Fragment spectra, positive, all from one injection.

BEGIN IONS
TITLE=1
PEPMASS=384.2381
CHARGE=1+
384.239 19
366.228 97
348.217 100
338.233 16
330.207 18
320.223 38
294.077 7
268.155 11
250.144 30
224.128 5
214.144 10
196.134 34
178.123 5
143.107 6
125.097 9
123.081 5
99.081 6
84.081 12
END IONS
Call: Composition C20H34NO6+; not identified further. Estimated probability 1.00. Retention 742 s.
Peak assignments: 84.081 C5H10N+ | 99.081 C6H11O+ | 123.081 C8H11O+ | 125.097 C8H13O+ | 143.107 C8H15O2+ | 178.123 C11H16NO+ | 196.134 C11H18NO2+ | 214.144 C11H20NO3+ | 224.128 C12H18NO3+ | 250.144 C14H20NO3+ | 268.155 C14H22NO4+ | 320.223 C19H30NO3+ (loss of CH2O2 + H2O) | 330.207 C20H28NO3+ (loss of 3 H2O) | 338.233 C19H32NO4+ (loss of CH2O2) | 348.217 C20H30NO4+ (loss of 2 H2O) | 366.228 C20H32NO5+ (loss of H2O) | 384.239 precursor

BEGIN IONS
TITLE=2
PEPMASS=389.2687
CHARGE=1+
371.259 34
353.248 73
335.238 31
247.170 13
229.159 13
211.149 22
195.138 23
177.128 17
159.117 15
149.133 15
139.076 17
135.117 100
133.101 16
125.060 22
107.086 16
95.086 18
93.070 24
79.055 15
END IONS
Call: Composition C24H37O4+; not identified further. Estimated probability 1.00. Retention 744 s.
Peak assignments: 79.055 C6H7+ | 93.070 C7H9+ | 95.086 C7H11+ | 107.086 C8H11+ | 125.060 C7H9O2+ | 133.101 C10H13+ | 135.117 C10H15+ | 139.076 C8H11O2+ | 149.133 C11H17+ | 159.117 C12H15+ | 177.128 C12H17O+ | 195.138 C12H19O2+ | 211.149 C16H19+ | 229.159 C16H21O+ | 247.170 C16H23O2+ | 335.238 C24H31O+ (loss of 3 H2O) | 353.248 C24H33O2+ (loss of 2 H2O) | 371.259 C24H35O3+ (loss of H2O)

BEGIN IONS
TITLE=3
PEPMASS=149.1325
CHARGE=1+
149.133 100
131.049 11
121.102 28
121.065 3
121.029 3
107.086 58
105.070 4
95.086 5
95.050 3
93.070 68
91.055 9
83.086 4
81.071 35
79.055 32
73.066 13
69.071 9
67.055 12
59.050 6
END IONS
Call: Composition C11H17+; not identified further. Estimated probability 1.00. Retention 744 s.
Peak assignments: 67.055 C5H7+ (loss of C6H10) | 69.071 C5H9+ (loss of C6H8) | 79.055 C6H7+ (loss of C5H10) | 81.071 C6H9+ (loss of C5H8) | 83.086 C6H11+ (loss of C5H6) | 91.055 C7H7+ (loss of C4H10) | 93.070 C7H9+ (loss of C4H8) | 95.086 C7H11+ (loss of C4H6) | 105.070 C8H9+ (loss of C3H8) | 107.086 C8H11+ (loss of C3H6) | 121.102 C9H13+ (loss of C2H4) | 149.133 precursor

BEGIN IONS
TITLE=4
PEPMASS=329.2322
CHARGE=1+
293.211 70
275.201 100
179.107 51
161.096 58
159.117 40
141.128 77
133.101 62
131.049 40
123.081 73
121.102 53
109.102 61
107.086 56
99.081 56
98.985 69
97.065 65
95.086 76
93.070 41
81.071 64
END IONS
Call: Composition C18H33O5+; not identified further. Estimated probability 0.97. Retention 742 s.
Peak assignments: 81.071 C6H9+ | 93.070 C7H9+ | 95.086 C7H11+ | 97.065 C6H9O+ | 99.081 C6H11O+ | 107.086 C8H11+ | 109.102 C8H13+ | 121.102 C9H13+ | 123.081 C8H11O+ | 131.049 C9H7O+ | 133.101 C10H13+ | 141.128 C9H17O+ | 159.117 C12H15+ | 161.096 C11H13O+ | 179.107 C11H15O2+ | 275.201 C18H27O2+ (loss of 3 H2O) | 293.211 C18H29O3+ (loss of 2 H2O)

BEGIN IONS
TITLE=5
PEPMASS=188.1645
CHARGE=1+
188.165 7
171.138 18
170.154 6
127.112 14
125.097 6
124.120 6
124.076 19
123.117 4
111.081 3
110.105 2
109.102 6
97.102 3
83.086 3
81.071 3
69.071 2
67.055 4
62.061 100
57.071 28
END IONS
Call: C10H22NO2+; most likely C10H21NO2 as [M+H]+. No structure assigned. Estimated probability 0.99. Retention 743 s.
Peak assignments: 57.071 C4H9+ | 62.061 C2H8NO+ | 109.102 C8H13+ (loss of C2H9NO2) | 123.117 C9H15+ (loss of CH7NO2) | 125.097 C8H13O+ (loss of C2H9NO) | 127.112 C8H15O+ (loss of C2H7NO) | 170.154 C10H20NO+ (loss of H2O) | 171.138 C10H19O2+ (loss of NH3) | 188.165 precursor
Chance of each structure for C10H21NO2 [M+H]+: NAE 8:0, CCCCCCCC(=O)NCCO (0.49) | something else (0.51)

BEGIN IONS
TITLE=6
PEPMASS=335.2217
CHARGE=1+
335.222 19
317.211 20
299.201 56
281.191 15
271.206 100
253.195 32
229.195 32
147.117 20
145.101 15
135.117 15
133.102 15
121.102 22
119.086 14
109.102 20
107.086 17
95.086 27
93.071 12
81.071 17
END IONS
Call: C20H31O4+; most likely C20H30O4 as [M+H]+. No structure assigned. Estimated probability 0.80. Retention 742 s.
Peak assignments: 81.071 C6H9+ | 93.071 C7H9+ | 95.086 C7H11+ | 107.086 C8H11+ | 109.102 C8H13+ | 119.086 C9H11+ | 121.102 C9H13+ | 133.102 C10H13+ | 135.117 C10H15+ | 145.101 C11H13+ | 147.117 C11H15+ | 229.195 C17H25+ | 253.195 C19H25+ (loss of CH6O4) | 271.206 C19H27O+ (loss of CH2O2 + H2O) | 281.191 C20H25O+ (loss of 3 H2O) | 299.201 C20H27O2+ (loss of 2 H2O) | 317.211 C20H29O3+ (loss of H2O) | 335.222 precursor
Chance of each structure for C20H30O4 [M+H]+: C=CC1(C)CC(O)C2(CCC3C(C)(C(=O)O)CCCC3(C)C2=O)C1 (0.17) | something else (0.83)

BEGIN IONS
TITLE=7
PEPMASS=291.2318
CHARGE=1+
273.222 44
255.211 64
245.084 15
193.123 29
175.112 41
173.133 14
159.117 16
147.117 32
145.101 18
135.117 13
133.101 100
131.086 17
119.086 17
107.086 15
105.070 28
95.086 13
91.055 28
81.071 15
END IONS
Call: C19H31O2+; most likely C19H30O2 as [M+H]+. No structure assigned. Estimated probability 0.85. Retention 742 s.
Peak assignments: 81.071 C6H9+ | 91.055 C7H7+ | 95.086 C7H11+ | 105.070 C8H9+ | 107.086 C8H11+ | 119.086 C9H11+ | 131.086 C10H11+ | 133.101 C10H13+ | 135.117 C10H15+ | 145.101 C11H13+ | 147.117 C11H15+ | 159.117 C12H15+ | 173.133 C13H17+ | 175.112 C12H15O+ | 193.123 C12H17O2+ (loss of C7H14) | 255.211 C19H27+ (loss of 2 H2O) | 273.222 C19H29O+ (loss of H2O)
Chance of each structure for C19H30O2 [M+H]+: androst-5-en-3beta,17beta-diol, CC12CCC(O)CC1=CCC1C2CCC2(C)C(O)CCC12 (0.42) | CC12CCC(O)CC1CCC1C2CCC23CC2(O)CCC13 (0.08) | CC1CC2CC(=O)CCC2C2CCC3(C)C(O)CCC3C12 (0.07) | Cetadiol, CC12CCC3C(CC=C4CC(O)CCC43C)C1CC(O)C2 (0.07) | CC1(O)CCC2C3CCC4CC(=O)CCC4C3CCC21C (0.05) | something else (0.31)

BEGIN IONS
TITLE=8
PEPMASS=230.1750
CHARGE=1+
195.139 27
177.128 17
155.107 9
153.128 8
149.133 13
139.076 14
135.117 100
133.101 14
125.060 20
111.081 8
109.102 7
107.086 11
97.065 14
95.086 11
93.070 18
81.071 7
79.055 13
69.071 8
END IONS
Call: C12H24NO3+; most likely C12H20O3 as [M+NH4]+. No structure assigned. Estimated probability 0.98. Retention 743 s.
Peak assignments: 69.071 C5H9+ | 79.055 C6H7+ | 81.071 C6H9+ | 93.070 C7H9+ | 95.086 C7H11+ | 97.065 C6H9O+ | 107.086 C8H11+ | 109.102 C8H13+ | 111.081 C7H11O+ | 125.060 C7H9O2+ | 133.101 C10H13+ (loss of C2H11NO3) | 135.117 C10H15+ (loss of C2H9NO3) | 149.133 C11H17+ (loss of CH7NO3) | 153.128 C10H17O+ (loss of C2H7NO2) | 155.107 C9H15O2+ (loss of C3H9NO) | 177.128 C12H17O+ (loss of 2 H2O + NH3) | 195.139 C12H19O2+ (loss of H2O + NH3)
Chance of each structure for C12H20O3 [M+NH4]+: Dihydrojasmonic Acid, CCCCCC1C(=O)CCC1CC(=O)O (0.33) | something else (0.67)

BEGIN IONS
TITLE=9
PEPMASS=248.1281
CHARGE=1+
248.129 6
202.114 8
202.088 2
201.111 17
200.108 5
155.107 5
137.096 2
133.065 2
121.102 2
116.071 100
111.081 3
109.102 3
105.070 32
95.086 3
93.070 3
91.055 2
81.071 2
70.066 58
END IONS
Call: C14H17NO3, [M+H]+: c1cccc(CCC(=O)N2CCCC2C(=O)O)c1 or an isomer (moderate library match). Retention 744 s.
Peak assignments: 70.066 C4H8N+ | 91.055 C7H7+ | 105.070 C8H9+ | 116.071 C5H10NO2+ | 133.065 C9H9O+ | 248.129 precursor

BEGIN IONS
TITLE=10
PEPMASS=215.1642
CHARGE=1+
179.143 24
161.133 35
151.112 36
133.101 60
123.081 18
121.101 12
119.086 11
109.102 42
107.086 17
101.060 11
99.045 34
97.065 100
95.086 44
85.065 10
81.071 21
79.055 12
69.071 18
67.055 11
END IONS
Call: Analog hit: 3-Hydroxydecanoic acid | CCCCCCCC(O)CC(=O)O | [M+H]+ | delta +26.0157 | +C2H2. 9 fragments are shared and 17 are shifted. Likely C12H22O3, observed as [M+H]+. The formula is firmer than the structure. Retention 742 s.
Peak assignments: 67.055 C5H7+ | 69.071 C5H9+ | 79.055 C6H7+ | 81.071 C6H9+ | 85.065 C5H9O+ | 95.086 C7H11+ | 97.065 C6H9O+ | 99.045 C5H7O2+ | 101.060 C5H9O2+ | 107.086 C8H11+ | 109.102 C8H13+ | 119.086 C9H11+ (loss of C3H12O3) | 121.101 C9H13+ (loss of C3H10O3) | 133.101 C10H13+ (loss of C2H10O3) | 161.133 C12H17+ (loss of 3 H2O) | 179.143 C12H19O+ (loss of 2 H2O)

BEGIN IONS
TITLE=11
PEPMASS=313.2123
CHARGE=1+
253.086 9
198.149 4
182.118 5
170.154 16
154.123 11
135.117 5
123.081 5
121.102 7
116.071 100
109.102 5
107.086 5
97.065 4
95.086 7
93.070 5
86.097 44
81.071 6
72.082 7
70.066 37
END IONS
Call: C16H29N2O4+; most likely C16H28N2O4 as [M+H]+. No structure assigned. Estimated probability 0.99. Retention 742 s.
Peak assignments: 70.066 C4H8N+ | 72.082 C4H10N+ | 81.071 C6H9+ | 86.097 C5H12N+ | 93.070 C7H9+ | 95.086 C7H11+ | 97.065 C6H9O+ | 107.086 C8H11+ | 109.102 C8H13+ | 116.071 C5H10NO2+ | 121.102 C9H13+ | 123.081 C8H11O+ | 135.117 C10H15+ | 154.123 C9H16NO+ | 170.154 C10H20NO+ | 182.118 C10H16NO2+ | 198.149 C11H20NO2+

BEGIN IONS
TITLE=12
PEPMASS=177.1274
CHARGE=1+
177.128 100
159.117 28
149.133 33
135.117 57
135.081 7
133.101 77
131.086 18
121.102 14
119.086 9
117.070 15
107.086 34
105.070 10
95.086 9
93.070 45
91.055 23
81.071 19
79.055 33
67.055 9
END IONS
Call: Composition C12H17O+; not identified further. Estimated probability 1.00. Retention 743 s.
Peak assignments: 67.055 C5H7+ | 79.055 C6H7+ (loss of C6H10O) | 81.071 C6H9+ (loss of C6H8O) | 91.055 C7H7+ (loss of C5H10O) | 93.070 C7H9+ (loss of C5H8O) | 95.086 C7H11+ (loss of C5H6O) | 105.070 C8H9+ (loss of C4H8O) | 107.086 C8H11+ (loss of C4H6O) | 117.070 C9H9+ (loss of C3H8O) | 119.086 C9H11+ (loss of C3H6O) | 121.102 C9H13+ (loss of C3H4O) | 131.086 C10H11+ (loss of C2H6O) | 133.101 C10H13+ (loss of C2H4O) | 135.081 C9H11O+ (loss of C3H6) | 135.117 C10H15+ (loss of C2H2O) | 149.133 C11H17+ (loss of CO) | 159.117 C12H15+ (loss of H2O) | 177.128 precursor

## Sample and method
Species: Mus musculus
Instrument: Q-Exactive
Preparation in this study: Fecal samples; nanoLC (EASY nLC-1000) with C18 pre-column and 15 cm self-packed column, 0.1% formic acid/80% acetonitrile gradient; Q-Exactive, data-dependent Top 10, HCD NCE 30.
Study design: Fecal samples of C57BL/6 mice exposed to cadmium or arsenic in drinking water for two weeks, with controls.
Sample metadata: medium: drinking water; time: 2 weeks exposure; material: feces; method: nanoLC Q-Exactive positive DDA; strain: C57BL/6
Project: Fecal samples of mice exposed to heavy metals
